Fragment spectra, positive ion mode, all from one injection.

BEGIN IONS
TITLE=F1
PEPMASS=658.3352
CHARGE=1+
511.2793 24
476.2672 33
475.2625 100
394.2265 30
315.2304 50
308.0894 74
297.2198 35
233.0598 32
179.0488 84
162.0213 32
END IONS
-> C31H52N3O10S+; most likely C31H51N3O10S as [M+H]+. No structure assigned. Class: Carboxylic acids and derivatives. Confidence 0.96. tR 5.8 min.

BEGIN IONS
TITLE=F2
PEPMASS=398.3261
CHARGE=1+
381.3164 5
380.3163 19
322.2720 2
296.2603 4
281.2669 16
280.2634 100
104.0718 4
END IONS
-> Best ion formula, uncertain: C23H44NO4+. Confidence 0.78. tR 6.0 min.

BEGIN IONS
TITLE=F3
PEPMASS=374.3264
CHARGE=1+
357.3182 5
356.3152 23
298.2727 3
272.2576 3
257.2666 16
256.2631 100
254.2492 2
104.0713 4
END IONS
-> C21H44NO4+; most likely C21H43NO4 as [M+H]+. No structure assigned. Confidence 0.71. tR 6.1 min.

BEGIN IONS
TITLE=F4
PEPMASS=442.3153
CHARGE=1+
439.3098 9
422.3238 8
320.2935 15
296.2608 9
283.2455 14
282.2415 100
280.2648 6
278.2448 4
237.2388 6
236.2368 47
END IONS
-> Composition C24H44NO6+; not identified further. Confidence 0.90. tR 6.1 min.

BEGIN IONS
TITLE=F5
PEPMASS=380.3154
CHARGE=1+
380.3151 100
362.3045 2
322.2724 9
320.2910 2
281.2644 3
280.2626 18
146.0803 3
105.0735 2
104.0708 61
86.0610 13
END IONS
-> Composition C23H42NO3+; not identified further. Confidence 0.99. tR 6.3 min.

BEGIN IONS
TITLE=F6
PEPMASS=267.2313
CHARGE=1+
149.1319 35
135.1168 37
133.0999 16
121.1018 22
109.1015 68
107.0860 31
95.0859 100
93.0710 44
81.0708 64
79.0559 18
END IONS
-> Composition C17H31O2+; not identified further. Confidence 0.99. tR 6.3 min.

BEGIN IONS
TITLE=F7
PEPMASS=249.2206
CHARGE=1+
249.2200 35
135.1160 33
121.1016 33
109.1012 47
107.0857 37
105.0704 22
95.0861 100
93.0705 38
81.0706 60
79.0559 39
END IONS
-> Composition C17H29O+; not identified further. Confidence 1.00. tR 6.3 min.

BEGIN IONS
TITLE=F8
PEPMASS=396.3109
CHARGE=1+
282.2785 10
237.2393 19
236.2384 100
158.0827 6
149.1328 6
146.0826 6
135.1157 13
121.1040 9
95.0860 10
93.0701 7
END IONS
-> Composition C23H42NO4+; not identified further. Confidence 0.95. tR 6.3 min.

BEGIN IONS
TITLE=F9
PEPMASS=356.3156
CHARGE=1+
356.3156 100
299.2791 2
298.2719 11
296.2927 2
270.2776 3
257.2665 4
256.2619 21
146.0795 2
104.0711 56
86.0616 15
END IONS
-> Composition C21H42NO3+; not identified further. Confidence 1.00. tR 6.4 min.

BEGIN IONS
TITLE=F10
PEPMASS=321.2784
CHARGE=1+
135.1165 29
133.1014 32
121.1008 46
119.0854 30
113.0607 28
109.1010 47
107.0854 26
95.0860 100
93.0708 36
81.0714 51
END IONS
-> Composition C21H37O2+; not identified further. Confidence 1.00. tR 6.4 min.

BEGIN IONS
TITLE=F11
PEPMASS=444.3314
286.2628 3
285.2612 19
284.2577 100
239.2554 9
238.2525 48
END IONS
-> Unknown. tR 6.4 min.

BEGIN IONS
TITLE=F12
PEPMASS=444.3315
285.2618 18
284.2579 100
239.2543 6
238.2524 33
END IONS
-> Unassigned. tR 6.5 min.

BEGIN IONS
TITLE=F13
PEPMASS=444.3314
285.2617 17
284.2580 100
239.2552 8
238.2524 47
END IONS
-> Not annotated. tR 6.5 min.

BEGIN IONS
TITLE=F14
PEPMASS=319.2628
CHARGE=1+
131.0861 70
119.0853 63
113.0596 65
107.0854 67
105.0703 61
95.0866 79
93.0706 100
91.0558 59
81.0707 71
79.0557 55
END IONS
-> Composition C21H35O2+; not identified further. Confidence 1.00. tR 6.6 min.

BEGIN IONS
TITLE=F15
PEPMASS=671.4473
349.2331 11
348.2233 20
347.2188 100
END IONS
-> Not annotated. tR 6.7 min.

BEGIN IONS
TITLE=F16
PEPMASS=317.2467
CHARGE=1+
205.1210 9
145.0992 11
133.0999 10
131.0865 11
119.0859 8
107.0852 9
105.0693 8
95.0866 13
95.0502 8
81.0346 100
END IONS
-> Composition C21H33O2+; not identified further. This ion alone may not settle the call. Confidence 0.95. tR 6.8 min.

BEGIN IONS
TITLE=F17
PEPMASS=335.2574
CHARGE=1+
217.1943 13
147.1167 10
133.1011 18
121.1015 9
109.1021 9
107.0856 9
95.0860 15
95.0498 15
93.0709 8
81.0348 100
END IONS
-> Composition C21H35O3+; not identified further. Confidence 0.99. tR 6.8 min.

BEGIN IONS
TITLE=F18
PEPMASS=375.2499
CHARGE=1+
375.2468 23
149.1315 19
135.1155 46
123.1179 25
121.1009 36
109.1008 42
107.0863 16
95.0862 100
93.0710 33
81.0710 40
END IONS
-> Composition C23H35O4+; not identified further. Class: Prenol lipids. Confidence 0.98. tR 6.8 min.

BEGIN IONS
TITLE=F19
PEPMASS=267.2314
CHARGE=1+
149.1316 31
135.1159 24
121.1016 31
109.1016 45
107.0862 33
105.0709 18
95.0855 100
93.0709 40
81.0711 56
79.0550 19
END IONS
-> Composition C17H31O2+; not identified further. Confidence 0.99. tR 6.9 min.

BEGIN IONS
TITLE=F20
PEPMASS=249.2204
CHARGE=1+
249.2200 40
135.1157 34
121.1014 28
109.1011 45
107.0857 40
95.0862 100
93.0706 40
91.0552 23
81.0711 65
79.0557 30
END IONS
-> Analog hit: FA 16:1 | [M+H-H2O]+ | delta +12.0000 | +C. That gives C17H29O+. tR 6.9 min.

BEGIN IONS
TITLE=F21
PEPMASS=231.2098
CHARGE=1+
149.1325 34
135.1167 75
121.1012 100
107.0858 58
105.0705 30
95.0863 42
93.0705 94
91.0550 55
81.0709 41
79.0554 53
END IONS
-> Composition C17H27+; not identified further. Confidence 1.00. tR 7.0 min.
Chance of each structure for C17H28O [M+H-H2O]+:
OC1(C2CCC3CCCCC3C2)C2CCCCC21, p=0.11
8-(cyclohepten-1-yl)spiro[4.5]decan-8-ol, OC1(C2=CCCCCC2)CCC2(CCCC2)CC1, p=0.05
di(cycloocten-1-yl)methanol, OC(C1=CCCCCCC1)C1=CCCCCCC1, p=0.04
not listed, p=0.80

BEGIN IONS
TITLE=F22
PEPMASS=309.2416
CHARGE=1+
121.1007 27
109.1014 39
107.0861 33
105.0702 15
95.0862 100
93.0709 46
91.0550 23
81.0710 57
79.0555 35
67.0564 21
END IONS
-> Composition C19H33O3+; not identified further. Confidence 1.00. tR 7.0 min.
Chance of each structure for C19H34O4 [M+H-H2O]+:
Avocadyne Acetate, C#CCCCCCCCCCCCC(O)CC(O)COC(C)=O, p=0.11
not listed, p=0.89

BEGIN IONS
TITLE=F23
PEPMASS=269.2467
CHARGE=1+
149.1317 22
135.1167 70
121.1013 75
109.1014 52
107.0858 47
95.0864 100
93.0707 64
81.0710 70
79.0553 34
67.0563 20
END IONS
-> Composition C17H33O2+; not identified further. Confidence 1.00. tR 7.0 min.

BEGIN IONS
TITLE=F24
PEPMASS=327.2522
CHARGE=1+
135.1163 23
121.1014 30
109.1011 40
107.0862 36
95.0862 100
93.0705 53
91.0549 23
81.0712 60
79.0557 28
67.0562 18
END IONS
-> C19H35O4+; most likely C19H34O4 as [M+H]+. No structure assigned. Confidence 0.80. tR 7.0 min.
Chance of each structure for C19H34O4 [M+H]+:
Avocadyne Acetate, C#CCCCCCCCCCCCC(O)CC(O)COC(C)=O, p=0.30
1,2-dihydroxyheptadec-16-yn-4-yl acetate, C#CCCCCCCCCCCCC(CC(O)CO)OC(C)=O, p=0.05
not listed, p=0.65

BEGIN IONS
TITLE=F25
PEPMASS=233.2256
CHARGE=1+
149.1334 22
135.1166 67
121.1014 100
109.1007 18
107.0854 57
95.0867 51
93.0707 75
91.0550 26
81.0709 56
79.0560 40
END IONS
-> Composition C17H29+; not identified further. Confidence 1.00. tR 7.0 min.

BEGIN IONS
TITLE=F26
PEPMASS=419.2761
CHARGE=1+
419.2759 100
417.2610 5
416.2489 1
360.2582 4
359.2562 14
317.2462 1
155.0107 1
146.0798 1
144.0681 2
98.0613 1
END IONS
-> C23H40NaO5+; most likely C23H40O5 as [M+Na]+. No structure assigned. Confidence 0.93. tR 7.1 min.
Chance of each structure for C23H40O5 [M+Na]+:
CCCCCC=CCC=CCCCCCCCC(=O)C(O)C(O)COC(C)=O, p=0.04
COC(=O)CC(C)CCC1C(C)(O)CC(OC(C)=O)C2C(C)(C)CCCC21C, p=0.04
CC(=O)OC(CO)C(O)(CO)C1CC2C(C)(CCC3C(C)(C)CCCC32C)C1 (in silico), p=0.04
not listed, p=0.88

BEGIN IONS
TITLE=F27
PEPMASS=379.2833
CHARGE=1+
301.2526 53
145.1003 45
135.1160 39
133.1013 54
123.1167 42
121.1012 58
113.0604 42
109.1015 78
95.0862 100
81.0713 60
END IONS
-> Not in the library, but it fragments like MG 18:3 offset by +26.0157 = +C2H2. So [M+H]+ of C23H38O4. The formula is firmer than the structure. tR 7.1 min.

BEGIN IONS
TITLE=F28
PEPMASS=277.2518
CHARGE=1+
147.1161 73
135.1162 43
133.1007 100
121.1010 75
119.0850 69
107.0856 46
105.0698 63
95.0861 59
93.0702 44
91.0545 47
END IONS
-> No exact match. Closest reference: 14-(hydroxymethyl)-5,9-dimethyltetracyclo[11.2.1.0,.0,]hexadecan-5-ol, CC1(O)CCCC2(C)C1CCC13CC(CO)C(CCC12)C3 ([M+H-H2O]+ 275.2369), shifted by +2.0157 (+H2). That gives C19H33O+. Most simply two more hydrogens (a reduced form), position undetermined. Treat the relationship as a lead only. tR 7.3 min.

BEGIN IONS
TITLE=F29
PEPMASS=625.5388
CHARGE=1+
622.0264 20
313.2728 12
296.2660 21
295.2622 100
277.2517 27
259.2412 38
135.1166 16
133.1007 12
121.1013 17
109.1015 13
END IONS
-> Composition C38H73O6+; not identified further. Confidence 0.98. tR 7.3 min.

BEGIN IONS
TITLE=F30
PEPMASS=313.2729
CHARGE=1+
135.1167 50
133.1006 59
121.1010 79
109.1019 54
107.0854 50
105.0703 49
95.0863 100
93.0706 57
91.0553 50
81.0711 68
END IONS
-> Level 3: related to the [M+H]+ ion of 11-deoxy Prostaglandin F1-beta, CCCCCC(O)C=CC1CCC(O)C1CCCCCCC(=O)O, with -CO (-27.9949 Da). Likely C19H36O3, observed as [M+H]+. The scaffold is a hypothesis. tR 7.3 min.

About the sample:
Source given for the study: food metagenome
Acquired on: maXis
Method: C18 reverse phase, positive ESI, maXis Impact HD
Material: food
Extract: ethanol-water
Data set: GFOP - Food - Plate1-26;28
Keywords: Food, Global FoodOmics, GFOP, Beverage
Repository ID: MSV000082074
